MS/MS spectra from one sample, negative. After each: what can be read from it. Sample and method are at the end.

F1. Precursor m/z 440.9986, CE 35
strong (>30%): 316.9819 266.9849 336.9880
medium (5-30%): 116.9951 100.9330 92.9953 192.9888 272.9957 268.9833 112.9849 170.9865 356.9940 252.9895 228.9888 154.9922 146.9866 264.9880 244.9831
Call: Unassigned. tR 12.3 min.

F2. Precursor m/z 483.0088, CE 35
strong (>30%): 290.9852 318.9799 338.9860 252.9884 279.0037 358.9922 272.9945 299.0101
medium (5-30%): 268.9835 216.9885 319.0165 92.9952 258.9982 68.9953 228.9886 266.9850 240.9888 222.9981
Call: Unassigned. tR 12.4 min.

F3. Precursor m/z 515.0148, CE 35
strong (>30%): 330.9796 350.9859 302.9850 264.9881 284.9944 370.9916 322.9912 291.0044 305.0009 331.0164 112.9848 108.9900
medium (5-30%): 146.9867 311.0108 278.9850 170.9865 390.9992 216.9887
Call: No annotation. tR 12.5 min.

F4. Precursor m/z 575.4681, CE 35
strong (>30%): 575.4664 [C36H63O5- precursor] 297.2424 [C18H33O3-] 277.2159 [C18H29O2-] 279.2317 [C18H31O2-]
medium (5-30%): 295.2265 [C18H31O3-] 557.4562 342.9799 112.9849 351.0055 326.9852 314.9853 171.1020 [C9H15O3-] 346.9912 330.9982 293.2113 [C18H29O3-] 282.9983 344.9948 290.9855
Call: Composition C36H63O5-; not identified further. Class: Fatty Acyls. tR 12.6 min.

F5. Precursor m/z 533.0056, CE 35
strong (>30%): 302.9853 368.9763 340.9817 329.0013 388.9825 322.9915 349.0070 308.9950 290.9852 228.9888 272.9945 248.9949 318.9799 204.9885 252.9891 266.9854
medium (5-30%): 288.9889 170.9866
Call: Unknown. tR 12.7 min.

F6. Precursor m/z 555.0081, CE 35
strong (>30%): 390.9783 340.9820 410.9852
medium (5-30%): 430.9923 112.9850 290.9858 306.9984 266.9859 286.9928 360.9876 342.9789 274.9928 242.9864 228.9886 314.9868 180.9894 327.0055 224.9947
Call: Unassigned. tR 12.7 min.

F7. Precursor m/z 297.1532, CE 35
strong (>30%): 297.1518 [C16H25O3S- precursor] 183.0112 [C8H7O3S-] 184.0190 [C8H8O3S-•]
medium (5-30%): 68.9953 112.9849 79.9569
weak (<5%): 116.9951 228.9886 140.9948 92.9952 108.9902 128.9955 92.9275 100.9331 233.1894 190.9921 197.0272 87.0083
Call: Likely formula C16H26O3S ([M-H]-, ion C16H25O3S-). Class: Benzene and substituted derivatives. tR 12.9 min.
Candidates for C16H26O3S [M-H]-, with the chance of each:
  4-decan-2-ylbenzenesulfonic acid, CCCCCCCCC(C)c1ccc(S(=O)(=O)O)cc1 (0.06)
  4-decan-3-ylbenzenesulfonic acid, CCCCCCCC(CC)c1ccc(S(=O)(=O)O)cc1 (0.04)
  not listed (0.90)

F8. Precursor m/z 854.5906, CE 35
strong (>30%): 303.2319 [C20H31O2-] 283.2628 [C18H35O2-]
medium (5-30%): 794.5673 [C45H81NO8P- loss of C2H4O2] 305.2474 [C20H33O2-] 281.2470 [C18H33O2-] 168.0423 [C4H11NO4P-] 78.9585 [O3P-] 331.2629 [C22H35O2-] 259.2418 [C19H31-] 255.2319 [C16H31O2-] 224.0684 [C7H15NO5P-]
weak (<5%): 508.3395 [C25H51NO7P-] 304.2354 282.2506 279.2315 330.2517
Call: phosphatidylcholine; PC 18:0_20:4; C46H84NO8P; [M+HCOO]-. tR 13.1 min.

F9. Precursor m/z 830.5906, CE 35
strong (>30%): 279.2321 [C18H31O2-] 283.2633 [C18H35O2-]
medium (5-30%): 281.2477 [C18H33O2-] 770.5682 [C43H81NO8P- loss of C2H4O2] 306.2515
weak (<5%): 168.0426 [C4H11NO4P-] 305.2482 255.2324 [C16H31O2-] 78.9588 280.2357 224.0687 256.2359
Call: Level 3: PC 36:2 | C44H84NO8P | [M+HCOO]-. tR 13.2 min.

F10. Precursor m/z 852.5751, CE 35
strong (>30%): 303.2319 [C20H31O2-] 281.2472 [C18H33O2-] 329.2474 [C22H33O2-] 255.2318 [C16H31O2-] 792.5528 [C45H79NO8P- loss of C2H4O2]
medium (5-30%): 168.0421 [C4H11NO4P-] 78.9586 [O3P-] 259.2421 [C19H31-] 301.2165 [C20H29O2-] 283.2629 [C18H35O2-] 224.0687 [C7H15NO5P-] 279.2315 [C18H31O2-] 305.2474 [C20H33O2-] 285.2570 [C21H33-]
weak (<5%): 480.3082 [C23H47NO7P-] 506.3232 256.2357 205.1618
Call: [M+HCOO]- of PC 38:5, C46H82NO8P (rule-based lipid annotation). tR 13.2 min.

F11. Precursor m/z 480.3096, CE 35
strong (>30%): 255.2318 [C16H31O2-]
medium (5-30%): 224.0684 [C7H15NO5P-] 78.9586 [O3P-] 480.3081 [C23H47NO7P- precursor]
weak (<5%): 256.2351 168.0424 152.9951
Call: Composition C23H47NO7P-; not identified further. Class: Glycerophospholipids. tR 13.2 min.

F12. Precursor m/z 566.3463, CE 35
strong (>30%): 281.2471 [C18H33O2-]
medium (5-30%): 506.3233 [C25H49NO7P- loss of C2H4O2] 224.0683 [C7H15NO5P-]
weak (<5%): 78.9586 242.0788 168.0423
Call: Level 3: LPC 18:1 | C26H52NO7P | [M+HCOO]-. Double-bond position and branching are not determined. tR 13.3 min.

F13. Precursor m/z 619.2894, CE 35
strong (>30%): 303.2319 [C20H31O2-] 152.9950 [C3H6O5P-] 241.0108 [C6H10O8P-] 619.2877 [C29H48O12P- precursor] 78.9585 [O3P-]
medium (5-30%): 315.0477 [C9H16O10P-] 259.2417 [C19H31-] 96.9691 [H2O4P-] 174.9558
weak (<5%): 146.9378 223.0003 205.1953 389.3699 446.7555 337.2512 160.0076 259.0206 102.9481
Call: [M-H]- of LPI 20:4, C29H49O12P (rule-based lipid annotation). tR 13.4 min.

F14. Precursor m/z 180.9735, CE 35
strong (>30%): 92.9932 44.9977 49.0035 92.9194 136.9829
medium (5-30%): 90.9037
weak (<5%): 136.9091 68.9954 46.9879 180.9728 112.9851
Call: No annotation. tR 14.3 min.

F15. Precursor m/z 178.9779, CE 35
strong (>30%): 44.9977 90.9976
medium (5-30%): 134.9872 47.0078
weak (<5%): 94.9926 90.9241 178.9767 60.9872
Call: Not annotated. tR 14.4 min.

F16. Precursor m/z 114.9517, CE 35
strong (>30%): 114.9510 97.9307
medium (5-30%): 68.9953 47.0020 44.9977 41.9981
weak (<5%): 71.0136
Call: No confident match or formula. tR 14.9 min.

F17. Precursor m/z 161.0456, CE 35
strong (>30%): 73.0290 [C3H5O2- loss of C3H4O3] 59.0134 [C2H3O2-] 106.9433 89.0239 [C3H5O3- loss of C3H4O2] 50.0614 44.9977 [CHO2-]
medium (5-30%): 91.8578 61.9997 62.9301 106.8603
Call: Composition C6H9O5-; not identified further. tR 14.9 min.

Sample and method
Species: Homo sapiens
Acquired on: Thermo Orbitrap Fusion Lumos Tribrid
Preparation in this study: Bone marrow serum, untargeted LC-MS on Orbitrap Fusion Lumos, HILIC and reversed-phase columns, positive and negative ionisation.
This injection: treatment: CD19 CAR T cell therapy; method: reversed-phase negative; time: day 28 after CAR T infusion; material: bone marrow serum; clinical group: leukemia, long-term responder to CD19 CAR T therapy
Project: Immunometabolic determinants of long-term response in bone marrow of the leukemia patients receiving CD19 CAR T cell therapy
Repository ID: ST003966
